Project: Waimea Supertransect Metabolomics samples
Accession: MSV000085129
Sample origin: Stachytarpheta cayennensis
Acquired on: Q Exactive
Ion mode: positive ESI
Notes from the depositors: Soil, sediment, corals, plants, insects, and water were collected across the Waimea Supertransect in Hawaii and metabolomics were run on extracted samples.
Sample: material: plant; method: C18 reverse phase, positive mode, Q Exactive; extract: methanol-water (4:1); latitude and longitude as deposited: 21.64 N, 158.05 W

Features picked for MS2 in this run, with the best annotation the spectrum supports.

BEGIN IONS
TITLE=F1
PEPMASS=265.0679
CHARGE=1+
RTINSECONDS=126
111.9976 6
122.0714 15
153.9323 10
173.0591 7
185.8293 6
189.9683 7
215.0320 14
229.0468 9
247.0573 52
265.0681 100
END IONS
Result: Likely formula C11H14O6 ([M+Na]+, ion C11H14NaO6+).
Chance of each structure for C11H14O6 [M+Na]+: COC(=O)C1=COC(O)C2C(C)=CC(O)C12O 11%; COC(=O)C1=COC(O)C2C1C=CC2(O)CO 6%; COC(=O)C1=COC(O)=C2C(C)(O)CCC12O 4%; COC(=O)C1=COC(O)C2C(CO)=CCC12O (in silico) 4%; none of these 75%
Fragment ions: 265.0681 precursor; 247.0573 C11H12NaO5+; 173.0591 C11H9O2+

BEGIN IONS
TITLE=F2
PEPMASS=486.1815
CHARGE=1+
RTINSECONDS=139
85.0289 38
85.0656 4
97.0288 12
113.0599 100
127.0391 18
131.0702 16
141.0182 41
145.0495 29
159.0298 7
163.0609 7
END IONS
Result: Likely formula C18H28O14 ([M+NH4]+, ion C18H32NO14+).
Fragment ions: 163.0609 C6H11O5+; 159.0298 C6H7O5+; 145.0495 C6H9O4+; 141.0182 C6H5O4+; 131.0702 C6H11O3+; 127.0391 C6H7O3+; 113.0599 C6H9O2+; 97.0288 C5H5O2+; 85.0656 C5H9O+; 85.0289 C4H5O2+

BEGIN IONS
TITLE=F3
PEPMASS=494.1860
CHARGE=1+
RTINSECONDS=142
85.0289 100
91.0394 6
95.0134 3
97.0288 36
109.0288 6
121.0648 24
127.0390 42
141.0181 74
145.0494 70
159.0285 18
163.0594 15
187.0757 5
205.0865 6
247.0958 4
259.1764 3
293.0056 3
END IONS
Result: Likely formula C20H28O13 ([M+NH4]+, ion C20H32NO13+). Likely class: Organooxygen compounds.
Fragment ions: 247.0958 C14H15O4+; 205.0865 C12H13O3+; 187.0757 C12H11O2+; 163.0594 C6H11O5+; 159.0285 C6H7O5+; 145.0494 C6H9O4+; 141.0181 C6H5O4+; 127.0390 C6H7O3+; 121.0648 C8H9O+; 109.0288 C6H5O2+; 97.0288 C5H5O2+; 91.0394 C3H7O3+; 85.0289 C4H5O2+

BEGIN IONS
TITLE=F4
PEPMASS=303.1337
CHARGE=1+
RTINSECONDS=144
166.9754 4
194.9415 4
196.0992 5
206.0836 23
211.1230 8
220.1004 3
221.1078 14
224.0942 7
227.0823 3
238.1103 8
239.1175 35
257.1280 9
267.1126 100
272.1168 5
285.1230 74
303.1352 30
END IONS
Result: Ion formula C16H19N2O4+; adduct and structure open.
Fragment ions: 303.1352 precursor; 285.1230 C16H17N2O3+; 267.1126 C16H15N2O2+; 257.1280 C15H17N2O2+; 239.1175 C15H15N2O+; 221.1078 C15H13N2+; 211.1230 C14H15N2+; 206.0836 C14H10N2+•

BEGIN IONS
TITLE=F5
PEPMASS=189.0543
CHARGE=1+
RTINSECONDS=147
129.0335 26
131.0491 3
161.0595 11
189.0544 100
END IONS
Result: Ion formula C11H9O3+; adduct and structure open.
Fragment ions: 189.0544 precursor; 161.0595 C10H9O2+; 131.0491 C9H7O+; 129.0335 C9H5O+

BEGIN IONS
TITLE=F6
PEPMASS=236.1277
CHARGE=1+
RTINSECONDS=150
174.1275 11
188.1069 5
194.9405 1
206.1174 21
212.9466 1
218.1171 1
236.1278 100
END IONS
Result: Likely formula C13H17NO3 ([M+H]+, ion C13H18NO3+).
Fragment ions: 236.1278 precursor; 218.1171 C13H16NO2+; 206.1174 C12H16NO2+; 188.1069 C12H14NO+; 174.1275 C12H16N+

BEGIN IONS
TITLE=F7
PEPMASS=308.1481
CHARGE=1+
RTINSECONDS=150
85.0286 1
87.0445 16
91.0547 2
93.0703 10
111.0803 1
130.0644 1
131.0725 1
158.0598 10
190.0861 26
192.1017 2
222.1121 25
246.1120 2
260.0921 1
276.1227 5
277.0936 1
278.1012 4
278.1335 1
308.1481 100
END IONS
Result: Ion formula C16H22NO5+; adduct and structure open.
Fragment ions: 308.1481 precursor; 276.1227 C15H18NO4+; 246.1120 C14H16NO3+; 222.1121 C12H16NO3+; 192.1017 C11H14NO2+; 190.0861 C11H12NO2+; 158.0598 C10H8NO+; 111.0803 C7H11O+; 93.0703 C7H9+; 91.0547 C7H7+; 87.0445 C4H7O2+

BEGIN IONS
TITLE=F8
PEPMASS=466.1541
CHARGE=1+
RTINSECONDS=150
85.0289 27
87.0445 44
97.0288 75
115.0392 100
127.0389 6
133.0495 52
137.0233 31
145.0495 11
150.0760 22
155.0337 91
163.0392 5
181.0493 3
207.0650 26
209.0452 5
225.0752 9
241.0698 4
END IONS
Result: Ion formula C18H28NO13+; adduct and structure open.
Fragment ions: 225.0752 C11H13O5+; 209.0452 C10H9O5+; 207.0650 C11H11O4+; 163.0392 C9H7O3+; 155.0337 C7H7O4+; 150.0760 C5H12NO4+; 145.0495 C6H9O4+; 137.0233 C7H5O3+; 133.0495 C5H9O4+; 127.0389 C6H7O3+; 115.0392 C5H7O3+; 97.0288 C5H5O2+; 87.0445 C4H7O2+; 85.0289 C4H5O2+

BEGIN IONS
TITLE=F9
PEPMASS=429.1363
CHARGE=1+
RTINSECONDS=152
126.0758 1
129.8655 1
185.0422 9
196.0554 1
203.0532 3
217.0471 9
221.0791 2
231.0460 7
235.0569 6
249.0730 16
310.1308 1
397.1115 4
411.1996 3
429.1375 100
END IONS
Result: Likely formula C17H26O11 ([M+Na]+, ion C17H26NaO11+). Likely class: Prenol lipids.
Chance of each structure for C17H26O11 [M+Na]+: Ipolamiide, COC(=O)C1=COC(OC2OC(CO)C(O)C(O)C2O)C2C(C)(O)CCC12O 5%; COC(=O)C1=COC(OC2OC(CO)C(O)C(O)C2O)C2C(C)C(O)CC12O 4%; 5,9-epi-penstemoside, COC(=O)C1=COC(OC2OC(CO)C(O)C(O)C2O)C2C(C)CC(O)C12O 3%; none of these 88%
Fragment ions: 429.1375 precursor; 397.1115 C16H22NaO10+; 249.0730 C11H14NaO5+; 221.0791 C10H14NaO4+; 217.0471 C10H10NaO4+; 203.0532 C6H12NaO6+; 185.0422 C6H10NaO5+

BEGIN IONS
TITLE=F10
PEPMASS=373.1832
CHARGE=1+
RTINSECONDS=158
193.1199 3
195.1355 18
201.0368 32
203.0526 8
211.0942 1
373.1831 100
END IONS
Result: Likely formula C16H30O8 ([M+Na]+, ion C16H30NaO8+).
Fragment ions: 373.1831 precursor; 203.0526 C6H12NaO6+; 201.0368 C6H10NaO6+; 195.1355 C10H20NaO2+; 193.1199 C10H18NaO2+

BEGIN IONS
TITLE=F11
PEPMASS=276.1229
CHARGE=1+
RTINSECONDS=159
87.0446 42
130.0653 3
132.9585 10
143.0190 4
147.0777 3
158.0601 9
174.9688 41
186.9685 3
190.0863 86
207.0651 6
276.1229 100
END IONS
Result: Ion formula C15H18NO4+; adduct and structure open.
Fragment ions: 276.1229 precursor; 207.0651 C11H11O4+; 190.0863 C11H12NO2+; 158.0601 C10H8NO+; 87.0446 C4H7O2+

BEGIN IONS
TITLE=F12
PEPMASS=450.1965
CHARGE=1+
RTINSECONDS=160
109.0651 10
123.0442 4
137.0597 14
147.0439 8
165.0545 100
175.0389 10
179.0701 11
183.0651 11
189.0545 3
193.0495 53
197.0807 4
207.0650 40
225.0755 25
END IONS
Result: Likely formula C19H28O11 ([M+NH4]+, ion C19H32NO11+).
Chance of each structure for C19H28O11 [M+NH4]+: CCOC1C=C(CO)C2C(OC3OC(CO)C(O)C(O)C3O)OC=C(C(=O)OC)C12 16%; CCOC1C=C(C)C2C(OC3OC(CO)C(O)C(O)C3O)OC=C(C(=O)OC)C12O 11%; CCOC1C2C(C(=O)OC)=COC(OC3OC(CO)C(O)C(O)C3O)C2C2(C)OC12 (in silico) 6%; CC=C1C(OC2OC(CO)C(O)C(O)C2O)OC=C(C(=O)OC)C1CC(=O)OCC 6%; none of these 61%
Fragment ions: 225.0755 C11H13O5+; 207.0650 C11H11O4+; 197.0807 C10H13O4+; 193.0495 C10H9O4+; 183.0651 C9H11O4+; 179.0701 C10H11O3+; 175.0389 C10H7O3+; 165.0545 C9H9O3+; 147.0439 C9H7O2+; 137.0597 C8H9O2+; 123.0442 C7H7O2+; 109.0651 C7H9O+

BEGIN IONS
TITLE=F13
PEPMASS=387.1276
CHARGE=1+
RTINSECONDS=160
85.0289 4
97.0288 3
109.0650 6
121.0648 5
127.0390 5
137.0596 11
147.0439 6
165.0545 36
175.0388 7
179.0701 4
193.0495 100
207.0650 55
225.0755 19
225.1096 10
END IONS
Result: Ion formula probably C17H23O10+.
Fragment ions: 225.0755 C11H13O5+; 207.0650 C11H11O4+; 193.0495 C10H9O4+; 179.0701 C10H11O3+; 175.0388 C10H7O3+; 165.0545 C9H9O3+; 147.0439 C9H7O2+; 137.0596 C8H9O2+; 127.0390 C6H7O3+; 121.0648 C8H9O+; 109.0650 C7H9O+

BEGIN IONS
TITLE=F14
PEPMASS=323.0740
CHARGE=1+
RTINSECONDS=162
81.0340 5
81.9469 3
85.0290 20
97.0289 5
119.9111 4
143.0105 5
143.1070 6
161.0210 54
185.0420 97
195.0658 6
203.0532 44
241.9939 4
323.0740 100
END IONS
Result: Likely formula C13H16O8 ([M+Na]+, ion C13H16NaO8+).
Chance of each structure for C13H16O8 [M+Na]+: Benzoic acid + 1O, O-Hex, O=C(O)c1ccccc1OC1OC(CO)C(O)C(O)C1O 10%; glucosyl salicylate, O=C(OC1OC(CO)C(O)C(O)C1O)c1ccccc1O 7%; none of these 83%
Fragment ions: 323.0740 precursor; 203.0532 C6H12NaO6+; 195.0658 C10H11O4+; 185.0420 C6H10NaO5+; 161.0210 C7H6NaO3+; 143.0105 C7H4NaO2+; 97.0289 C5H5O2+; 85.0290 C4H5O2+; 81.0340 C5H5O+

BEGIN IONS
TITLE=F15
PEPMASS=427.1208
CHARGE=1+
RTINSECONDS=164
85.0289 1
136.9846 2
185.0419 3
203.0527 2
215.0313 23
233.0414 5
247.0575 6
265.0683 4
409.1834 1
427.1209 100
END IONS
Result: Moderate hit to Theviridoside, COC(=O)C1=COC(OC2OC(CO)C(O)C(O)C2O)C2C(CO)=CCC12O; C17H24O11 as [M+Na]+. The formula is firmer than the structure.
Fragment ions: 427.1209 precursor; 265.0683 C11H14NaO6+; 247.0575 C11H12NaO5+; 233.0414 C10H10NaO5+; 215.0313 C10H8NaO4+; 203.0527 C6H12NaO6+; 185.0419 C6H10NaO5+

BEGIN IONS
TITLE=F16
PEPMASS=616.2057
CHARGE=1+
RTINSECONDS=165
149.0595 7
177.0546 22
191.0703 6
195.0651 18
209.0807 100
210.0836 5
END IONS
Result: Not annotated.

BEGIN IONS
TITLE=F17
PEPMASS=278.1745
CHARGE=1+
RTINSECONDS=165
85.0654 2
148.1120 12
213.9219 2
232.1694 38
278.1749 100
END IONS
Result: Ion formula C16H24NO3+; adduct and structure open.
Fragment ions: 278.1749 precursor; 232.1694 C15H22NO+; 148.1120 C10H14N+; 85.0654 C5H9O+

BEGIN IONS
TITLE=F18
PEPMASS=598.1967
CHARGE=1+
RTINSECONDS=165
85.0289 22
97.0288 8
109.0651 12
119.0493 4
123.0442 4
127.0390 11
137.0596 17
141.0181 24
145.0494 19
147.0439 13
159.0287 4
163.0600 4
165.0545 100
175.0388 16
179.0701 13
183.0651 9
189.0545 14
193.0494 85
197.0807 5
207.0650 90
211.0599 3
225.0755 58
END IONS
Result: Likely formula C23H32O17 ([M+NH4]+, ion C23H36NO17+).
Fragment ions: 225.0755 C11H13O5+; 207.0650 C11H11O4+; 197.0807 C10H13O4+; 193.0494 C10H9O4+; 189.0545 C11H9O3+; 183.0651 C9H11O4+; 179.0701 C10H11O3+; 175.0388 C10H7O3+; 165.0545 C9H9O3+; 159.0287 C6H7O5+; 147.0439 C9H7O2+; 145.0494 C6H9O4+; 141.0181 C6H5O4+; 137.0596 C8H9O2+; 127.0390 C6H7O3+; 123.0442 C7H7O2+; 109.0651 C7H9O+; 97.0288 C5H5O2+; 85.0289 C4H5O2+

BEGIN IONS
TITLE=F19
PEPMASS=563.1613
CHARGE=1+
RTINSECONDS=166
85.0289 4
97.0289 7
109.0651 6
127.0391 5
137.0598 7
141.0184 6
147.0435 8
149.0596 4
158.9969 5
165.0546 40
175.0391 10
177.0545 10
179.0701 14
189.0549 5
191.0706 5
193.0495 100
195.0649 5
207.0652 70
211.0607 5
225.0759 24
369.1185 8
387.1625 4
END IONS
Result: Ion formula C23H31O16+; adduct and structure open.
Fragment ions: 369.1185 C17H21O9+; 225.0759 C11H13O5+; 211.0607 C10H11O5+; 207.0652 C11H11O4+; 195.0649 C10H11O4+; 193.0495 C10H9O4+; 191.0706 C11H11O3+; 189.0549 C11H9O3+; 179.0701 C10H11O3+; 177.0545 C10H9O3+; 175.0391 C10H7O3+; 165.0546 C9H9O3+; 149.0596 C9H9O2+; 147.0435 C9H7O2+; 141.0184 C6H5O4+; 137.0598 C8H9O2+; 127.0391 C6H7O3+; 109.0651 C7H9O+; 97.0289 C5H5O2+

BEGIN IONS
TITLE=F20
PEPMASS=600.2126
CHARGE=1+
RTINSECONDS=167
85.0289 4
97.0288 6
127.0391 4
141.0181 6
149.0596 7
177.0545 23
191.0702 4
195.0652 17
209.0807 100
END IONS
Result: Ion formula C23H38NO17+; adduct and structure open.
Fragment ions: 209.0807 C11H13O4+; 195.0652 C10H11O4+; 191.0702 C11H11O3+; 177.0545 C10H9O3+; 149.0596 C9H9O2+; 141.0181 C6H5O4+; 97.0288 C5H5O2+

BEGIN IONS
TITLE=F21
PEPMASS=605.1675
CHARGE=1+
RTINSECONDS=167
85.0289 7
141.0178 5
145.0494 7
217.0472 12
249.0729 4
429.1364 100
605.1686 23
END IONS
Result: Likely formula C23H34O17 ([M+Na]+, ion C23H34NaO17+).
Fragment ions: 605.1686 precursor; 429.1364 C17H26NaO11+; 249.0729 C11H14NaO5+; 217.0472 C10H10NaO4+; 145.0494 C6H9O4+; 141.0178 C6H5O4+; 85.0289 C4H5O2+

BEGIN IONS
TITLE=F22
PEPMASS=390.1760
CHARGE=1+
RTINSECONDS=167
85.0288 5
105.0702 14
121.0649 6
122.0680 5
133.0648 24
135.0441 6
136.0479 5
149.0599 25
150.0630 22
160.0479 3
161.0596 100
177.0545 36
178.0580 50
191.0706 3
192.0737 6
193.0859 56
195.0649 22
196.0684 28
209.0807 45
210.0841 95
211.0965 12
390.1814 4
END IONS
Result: Likely formula C17H24O9 ([M+NH4]+, ion C17H28NO9+).
Chance of each structure for C17H24O9 [M+NH4]+: Syringin, COc1cc(C=CCO)cc(OC)c1OC1OC(CO)C(O)C(O)C1O 24%; none of these 76%
Fragment ions: 211.0965 C11H15O4+; 209.0807 C11H13O4+; 195.0649 C10H11O4+; 193.0859 C11H13O3+; 177.0545 C10H9O3+; 161.0596 C10H9O2+; 149.0599 C9H9O2+; 135.0441 C8H7O2+; 133.0648 C9H9O+; 121.0649 C8H9O+; 105.0702 C8H9+; 85.0288 C4H5O2+

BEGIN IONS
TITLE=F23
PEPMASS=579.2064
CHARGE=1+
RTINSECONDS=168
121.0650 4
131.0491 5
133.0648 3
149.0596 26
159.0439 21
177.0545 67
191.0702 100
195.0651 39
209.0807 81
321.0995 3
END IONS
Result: Ion formula C28H35O13+; adduct and structure open. Likely class: Prenol lipids.
Fragment ions: 209.0807 C11H13O4+; 195.0651 C10H11O4+; 191.0702 C11H11O3+; 177.0545 C10H9O3+; 159.0439 C10H7O2+; 149.0596 C9H9O2+; 131.0491 C9H7O+

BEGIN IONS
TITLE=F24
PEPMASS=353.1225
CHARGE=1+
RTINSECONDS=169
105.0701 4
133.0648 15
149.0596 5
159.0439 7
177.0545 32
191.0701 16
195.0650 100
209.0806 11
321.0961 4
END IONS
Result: Ion formula C17H21O8+; adduct and structure open.
Fragment ions: 321.0961 C16H17O7+; 209.0806 C11H13O4+; 195.0650 C10H11O4+; 191.0701 C11H11O3+; 177.0545 C10H9O3+; 159.0439 C10H7O2+; 149.0596 C9H9O2+; 133.0648 C9H9O+; 105.0701 C8H9+

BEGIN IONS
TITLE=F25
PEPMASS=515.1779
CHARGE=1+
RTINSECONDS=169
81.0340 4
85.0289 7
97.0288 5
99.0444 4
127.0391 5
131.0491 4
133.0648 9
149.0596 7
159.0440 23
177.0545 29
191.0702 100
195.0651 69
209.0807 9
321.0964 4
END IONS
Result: Ion formula C23H31O13+; adduct and structure open.
Fragment ions: 209.0807 C11H13O4+; 195.0651 C10H11O4+; 191.0702 C11H11O3+; 177.0545 C10H9O3+; 159.0440 C10H7O2+; 149.0596 C9H9O2+; 133.0648 C9H9O+; 131.0491 C9H7O+; 127.0391 C6H7O3+; 97.0288 C5H5O2+; 85.0289 C4H5O2+; 81.0340 C5H5O+
